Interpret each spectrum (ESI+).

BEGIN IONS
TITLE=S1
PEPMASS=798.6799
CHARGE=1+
798.6722 100 precursor
780.6756 72 C47H90NO7+ (H2O lost)
759.5733 1
739.5565 3
636.6354 4
618.6133 38
600.6188 9
600.5973 3
391.2818 8
282.2846 4
264.2695 14 C18H34N+
250.2475 4
185.0691 3
184.0748 6
END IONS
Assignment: Level 3: C47H91NO8 | [M+H]+ | HexCer 18:1;O2/23:0 or isomer. Retention time: 8.2 min.

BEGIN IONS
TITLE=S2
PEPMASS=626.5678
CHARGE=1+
626.5734 30 precursor
609.5455 5 C38H73O5+ (NH3 lost)
591.5340 100 C38H71O4+ (H2O + NH3 lost)
353.3157 2
339.2895 19 C21H39O3+
327.2879 14 C20H39O3+
END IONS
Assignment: Likely formula C38H72O5 ([M+NH4]+, ion C38H76NO5+). Class: Glycerolipids. Estimated probability 1.00. Retention time: 8.2 min.

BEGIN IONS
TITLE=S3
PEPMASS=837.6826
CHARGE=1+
837.6804 100 precursor
835.0151 1
778.6078 24 C44H86NNaO6P+ (C3H9N lost)
654.6147 13
END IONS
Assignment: [M+Na]+ of SM 42:1;O2, C47H95N2O6P. Estimated probability 0.94. Retention time: 8.2 min.

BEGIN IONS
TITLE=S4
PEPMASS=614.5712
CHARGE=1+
614.5713 16 precursor
597.5483 3
579.5360 100 C37H71O4+ (H2O + NH3 lost)
341.3066 16 C21H41O3+
313.2730 16 C19H37O3+
END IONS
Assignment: Ion formula probably C37H76NO5+. Retention time: 8.4 min.

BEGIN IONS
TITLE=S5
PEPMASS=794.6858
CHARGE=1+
794.6872 100 precursor
632.6516 1
632.6169 1 C45H78N+
616.6348 1 C42H82NO+
614.6177 4
577.5258 1
503.3995 1
494.3964 1
282.2781 1 C18H36NO+
264.2682 12 C18H34N+
252.2686 1 C17H34N+
184.0704 1
132.1398 1
END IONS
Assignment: Likely formula C48H93NO8 ([M+H-H2O]+, ion C48H92NO7+). Class: Sphingolipids. Estimated probability 0.93. Retention time: 8.4 min.

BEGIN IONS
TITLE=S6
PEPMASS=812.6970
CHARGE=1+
812.6976 64 precursor
794.6860 100 C48H92NO7+ (H2O lost)
650.6426 5 C42H84NO3+
632.6337 49 C42H82NO2+
616.6398 2
614.6224 12 C42H80NO+
282.2797 2
264.2674 24 C18H34N+
184.0732 4
END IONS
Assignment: Likely formula C48H93NO8 ([M+H]+, ion C48H94NO8+). Estimated probability 1.00. Retention time: 8.4 min.

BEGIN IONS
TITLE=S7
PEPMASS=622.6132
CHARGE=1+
622.6143 26 precursor
604.6021 100 C40H78NO2+ (H2O lost)
586.5899 14 C40H76NO+ (2 H2O lost)
574.5909 3
282.2780 8 C18H36NO+
264.2682 50 C18H34N+
252.2680 5 C17H34N+
END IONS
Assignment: Cer 18:1;O2/22:0, C40H79NO3, [M+H]+; ceramide by its class-specific fragments. Retention time: 8.4 min.

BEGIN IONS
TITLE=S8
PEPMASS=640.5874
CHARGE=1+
640.5884 30 precursor
623.5587 6 C39H75O5+ (NH3 lost)
605.5505 100 C39H73O4+ (H2O + NH3 lost)
341.3052 33 C21H41O3+
339.2896 32 C21H39O3+
END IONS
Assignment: DG 18:0_18:1, C39H74O5, [M+NH4]+; diacylglycerol by its class-specific fragments. Retention time: 8.4 min.

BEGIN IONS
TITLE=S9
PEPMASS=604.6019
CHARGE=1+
604.6026 100 precursor
602.6849 1
586.5920 8 C40H76NO+ (H2O lost)
574.5828 2
282.2768 1 C18H36NO+
264.2691 12 C18H34N+
254.2491 3 C16H32NO+
252.2694 1
250.2623 1
250.2502 1
236.2357 27 C16H30N+
224.2378 2 C15H30N+
END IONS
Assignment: Composition C40H78NO2+; not identified further. Class: Sphingolipids. Estimated probability 0.99. Retention time: 8.5 min.

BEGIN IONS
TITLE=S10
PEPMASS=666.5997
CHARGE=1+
666.6055 44 precursor
649.5818 4
648.6279 3
631.5645 100 C41H75O4+ (H2O + NH3 lost)
367.3213 14 C23H43O3+
339.2899 13 C21H39O3+
END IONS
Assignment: Likely formula C41H76O5 ([M+NH4]+, ion C41H80NO5+). Class: Glycerolipids. Estimated probability 0.99. Retention time: 8.5 min.

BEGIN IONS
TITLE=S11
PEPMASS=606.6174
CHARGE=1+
606.6196 100 precursor
588.6072 26 C40H78NO+ (H2O lost)
340.3574 8 C22H46NO+
284.2953 4 C18H38NO+
266.2830 23 C18H36N+
END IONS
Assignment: Composition C40H80NO2+; not identified further. Class: Sphingolipids. Estimated probability 1.00. Retention time: 8.5 min.
Ranked candidates for C40H79NO2 [M+H]+: N-[(E,2S,3R)-3-hydroxyoctadec-4-en-2-yl]docosanamide, CCCCCCCCCCCCCC=CC(O)C(C)NC(=O)CCCCCCCCCCCCCCCCCCCCC (0.43); CCCCCCCCCCCCCC=CC(O)CCNC(=O)CCCCCCCCCCCCCCCCCCCCC (in silico) (0.03); CCCCCCCCCCCCCC=CCC(CO)NC(=O)CCCCCCCCCCCCCCCCCCCCC (in silico) (0.03); something else (0.51)

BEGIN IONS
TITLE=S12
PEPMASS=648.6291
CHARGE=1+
648.6268 38 precursor
630.6184 100 C42H80NO2+ (H2O lost)
612.6041 11 C42H78NO+ (2 H2O lost)
600.6072 3
280.2627 6 C18H34NO+
264.2673 2
262.2532 37 C18H32N+
250.2523 3
END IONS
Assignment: Likely formula C42H81NO3 ([M+H]+, ion C42H82NO3+). Estimated probability 0.99. Retention time: 8.6 min.

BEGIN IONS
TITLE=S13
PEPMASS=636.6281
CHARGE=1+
636.6282 29 precursor
618.6176 100 C41H80NO2+ (H2O lost)
600.6065 10 C41H78NO+ (2 H2O lost)
588.6041 2
282.2782 6 C18H36NO+
264.2686 41 C18H34N+
252.2671 4
END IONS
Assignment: Lipid: Cer 18:1;O2/23:0 (C41H81NO3, [M+H]+). Retention time: 8.6 min.

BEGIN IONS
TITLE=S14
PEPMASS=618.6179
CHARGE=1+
618.6184 100 precursor
600.6038 11 C41H78NO+ (H2O lost)
588.6121 3
354.3699 1
282.2765 7
268.2633 1
264.2685 38 C18H34N+
252.2673 3 C17H34N+
250.2519 7 C17H32N+
238.2545 1
END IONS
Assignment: Composition C41H80NO2+; not identified further. Class: Sphingolipids. Estimated probability 1.00. Retention time: 8.7 min.

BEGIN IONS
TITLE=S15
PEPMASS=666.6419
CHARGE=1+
666.6447 31 precursor
649.6418 4
649.6238 3
649.4907 2
648.6247 100 C42H82NO3+ (H2O lost)
631.5651 24
630.6157 26 C42H80NO2+ (2 H2O lost)
618.6134 8 C41H80NO2+ (CH4O2 lost)
369.3558 7
339.2934 3
311.2918 2
282.2781 4
264.2665 23 C18H34N+
252.2653 7
END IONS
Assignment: [M+H]+ of Cer 42:1;O3, C42H83NO4. Estimated probability 0.98. Retention time: 8.7 min.

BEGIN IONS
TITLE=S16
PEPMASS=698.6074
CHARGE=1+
698.6118 49 precursor
663.5704 11 C45H75O3+ (H2O + NH3 lost)
645.5602 5 C45H73O2+ (2 H2O + NH3 lost)
563.4820 2
371.3575 5
370.3577 7
369.3520 100 C27H45+
367.3371 2
295.2268 2
243.2115 2
161.1326 2
END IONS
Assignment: Likely formula C45H76O4 ([M+NH4]+, ion C45H80NO4+). Class: Steroids and steroid derivatives. Estimated probability 0.97. Retention time: 8.7 min.

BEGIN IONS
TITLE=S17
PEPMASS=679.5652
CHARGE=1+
679.5744 45
662.4529 4
661.6711 3
661.6279 2
661.5692 3
644.5561 4
620.6113 3
511.2549 3
370.3564 3
369.3536 100 C27H45+
311.2212 12 C18H31O4+
293.2112 25 C18H29O3+
259.2496 2
233.2240 2
161.1344 3
147.1160 2
59.0629 6
END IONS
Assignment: Composition C45H75O4+; not identified further. Class: Steroids and steroid derivatives. Estimated probability 0.98. Retention time: 8.8 min.

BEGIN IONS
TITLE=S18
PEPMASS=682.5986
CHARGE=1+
682.5979 100 precursor
665.4591 5
664.6629 2
609.3986 2
605.5534 1
577.5153 30 C37H69O4+
553.3232 1
549.4869 10 C35H65O4+
521.4585 3 C33H61O4+
495.4398 2 C31H59O4+
493.4239 2 C31H57O4+
465.3934 5 C29H53O4+
439.3804 1
437.3640 10 C27H49O4+
411.3473 5 C25H47O4+
409.3315 35 C25H45O4+
383.3151 29 C23H43O4+
381.3011 2 C23H41O4+
END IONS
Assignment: Level 3: TG 38:1 | C41H76O6 | [M+NH4]+. Retention time: 8.8 min.

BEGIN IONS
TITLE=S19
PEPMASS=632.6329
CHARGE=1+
632.6338 100 precursor
614.6245 14 C42H80NO+ (H2O lost)
602.6193 4 C41H80NO+ (CH2O lost)
368.3897 2 C24H50NO+
282.2790 9 C18H36NO+
264.2683 49 C18H34N+
252.2682 5 C17H34N+
END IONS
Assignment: Composition C42H82NO2+; not identified further. Class: Sphingolipids. Estimated probability 1.00. Retention time: 8.9 min.

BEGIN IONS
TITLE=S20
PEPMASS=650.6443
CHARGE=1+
650.6443 27 precursor
632.6338 100 C42H82NO2+ (H2O lost)
614.6246 24 C42H80NO+ (2 H2O lost)
602.6259 6 C41H80NO+ (CH4O2 lost)
368.3885 3
282.2794 14 C18H36NO+
264.2683 49 C18H34N+
252.2682 8 C17H34N+
END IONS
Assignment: Fragments are those of a ceramide. Mass fits Cer 18:1;O2/24:0, C42H83NO3, as [M+H]+. Retention time: 8.9 min.

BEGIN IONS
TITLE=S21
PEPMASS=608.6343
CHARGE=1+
608.6315 100 precursor
591.6057 2 C40H79O2+ (NH3 lost)
590.6220 27 C40H80NO+ (H2O lost)
368.3979 1
340.3548 7 C22H46NO+
286.3090 3 C18H40NO+
268.2989 19 C18H38N+
END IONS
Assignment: Likely formula C40H81NO2 ([M+H]+, ion C40H82NO2+). Class: Fatty Acyls. Estimated probability 1.00. Retention time: 8.9 min.
Ranked candidates for C40H81NO2 [M+H]+: N-[(2S,3R)-3-hydroxyoctadecan-2-yl]docosanamide, CCCCCCCCCCCCCCCCCCCCCC(=O)NC(C)C(O)CCCCCCCCCCCCCCC (0.30); CCCCCCCCCCCCCCCCCCCCCC(=O)NC(CO)CCCCCCCCCCCCCCCC (in silico) (0.05); something else (0.65)

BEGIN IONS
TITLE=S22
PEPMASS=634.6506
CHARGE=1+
634.6492 100 precursor
616.6352 28 C42H82NO+ (H2O lost)
368.3882 8 C24H50NO+
284.2938 3 C18H38NO+
268.2968 1
266.2842 20 C18H36N+
END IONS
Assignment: Composition C42H84NO2+; not identified further. Estimated probability 1.00. Retention time: 9.0 min.
Ranked candidates for C42H83NO2 [M+H]+: N-[(E,2S,3R)-3-hydroxyoctadec-4-en-2-yl]tetracosanamide, CCCCCCCCCCCCCC=CC(O)C(C)NC(=O)CCCCCCCCCCCCCCCCCCCCCCC (0.30); something else (0.70)

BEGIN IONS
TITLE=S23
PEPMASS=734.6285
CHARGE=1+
734.6306 100 precursor
717.6071 6 C45H81O6+ (NH3 lost)
699.5909 1 C45H79O5+ (H2O + NH3 lost)
601.5197 10 C39H69O4+
575.5042 2 C37H67O4+
573.4898 6 C37H65O4+
547.4767 3
545.4570 2 C35H61O4+
517.4273 8 C33H57O4+
489.3917 4 C31H53O4+
463.3803 2 C29H51O4+
461.3640 6 C29H49O4+
439.3768 14 C27H51O4+
437.3634 15 C27H49O4+
435.3462 12 C27H47O4+
317.2468 1 C21H33O2+
261.2228 1 C18H29O+
184.0717 1
END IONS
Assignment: Level 3: TG 42:3 | C45H80O6 | [M+NH4]+. Retention time: 9.0 min.

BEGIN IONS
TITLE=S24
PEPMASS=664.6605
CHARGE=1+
664.6605 30 precursor
646.6484 100 C43H84NO2+ (H2O lost)
628.6371 11 C43H82NO+ (2 H2O lost)
616.6351 3
608.3971 2
296.2934 5 C19H38NO+
278.2834 33 C19H36N+
266.2844 3
264.2673 5 C18H34N+
END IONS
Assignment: Likely formula C43H85NO3 ([M+H]+, ion C43H86NO3+). Class: Sphingolipids. Estimated probability 0.99. Retention time: 9.0 min.

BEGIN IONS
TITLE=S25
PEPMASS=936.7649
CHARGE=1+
933.7607 2
919.7516 6
918.7555 4
901.7276 100
883.7117 3
645.4865 7
639.5000 2
623.5095 2
621.4808 9 C39H66NaO4+
619.5116 3
619.4539 2
615.4872 3
601.5214 10 C39H69O4+
599.5056 16 C39H67O4+
575.4995 86
573.4869 3
309.2216 5 C22H29O+
END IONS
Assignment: Composition C57H103NNaO7+; not identified further. This ion alone may not settle the call. Estimated probability 0.96. Retention time: 9.0 min.

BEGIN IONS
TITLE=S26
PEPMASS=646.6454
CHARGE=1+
646.6488 100 precursor
644.6097 1
628.6395 8 C43H82NO+ (H2O lost)
616.6375 2 C42H82NO+ (CH2O lost)
382.4048 1 C25H52NO+
370.3553 8
369.3505 5
368.3597 1
367.3327 1
296.2921 1
292.3010 2 C20H38N+
282.2787 2 C18H36NO+
278.2857 10 C19H36N+
278.2217 1
277.2232 1
266.2851 1 C18H36N+
264.2689 21 C18H34N+
252.2679 2 C17H34N+
END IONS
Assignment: Likely formula C43H85NO3 ([M+H-H2O]+, ion C43H84NO2+). Class: Sphingolipids. Estimated probability 0.98. Retention time: 9.1 min.

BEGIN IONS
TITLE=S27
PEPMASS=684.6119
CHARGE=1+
684.6140 94 precursor
523.4722 7 C33H63O4+
495.4406 27 C31H59O4+
467.4100 100 C29H55O4+
439.3788 65 C27H51O4+
411.3477 26 C25H47O4+
183.1747 3
END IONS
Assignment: [M+NH4]+ of TG 38:0, C41H78O6 (rule-based lipid annotation). Retention time: 9.1 min.

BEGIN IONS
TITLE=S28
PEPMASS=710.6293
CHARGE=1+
710.6308 100 precursor
693.6091 2
549.4861 7 C35H65O4+
521.4561 32 C33H61O4+
495.4432 1
493.4256 41 C31H57O4+
467.4094 7 C29H55O4+
465.3931 15 C29H53O4+
439.3778 15 C27H51O4+
437.3629 8 C27H49O4+
411.3473 26 C25H47O4+
183.1738 1
END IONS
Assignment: [M+NH4]+ of TG 40:1, C43H80O6 (rule-based lipid annotation). Only the total of carbons and double bonds is known. Retention time: 9.1 min.

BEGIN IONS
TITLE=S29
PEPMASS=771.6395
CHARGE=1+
771.6353 100 precursor
753.6783 2
713.5726 9 C48H75NO3+•
712.5873 3
712.5582 2
711.5855 9 C48H75N2O2+ (C3H8O lost)
711.5580 5 C48H73NO3+•
709.5831 2 C49H75NO2+•
709.5498 5
709.5291 5
689.5842 5 C47H77O3+ (C4H6N2 lost)
689.5671 3 C50H73O+ (CH10N2O2 lost)
640.6564 2
611.8575 2
515.3872 2 C36H51O2+
468.6502 2
184.0747 2 C12H10NO+
59.0625 6
END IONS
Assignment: Composition C51H83N2O3+; not identified further. This ion alone may not settle the call. Estimated probability 0.94. Retention time: 9.1 min.

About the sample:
Run details: method: reversed-phase LC-MS QTOF positive mode; run type: pooled QC
Study: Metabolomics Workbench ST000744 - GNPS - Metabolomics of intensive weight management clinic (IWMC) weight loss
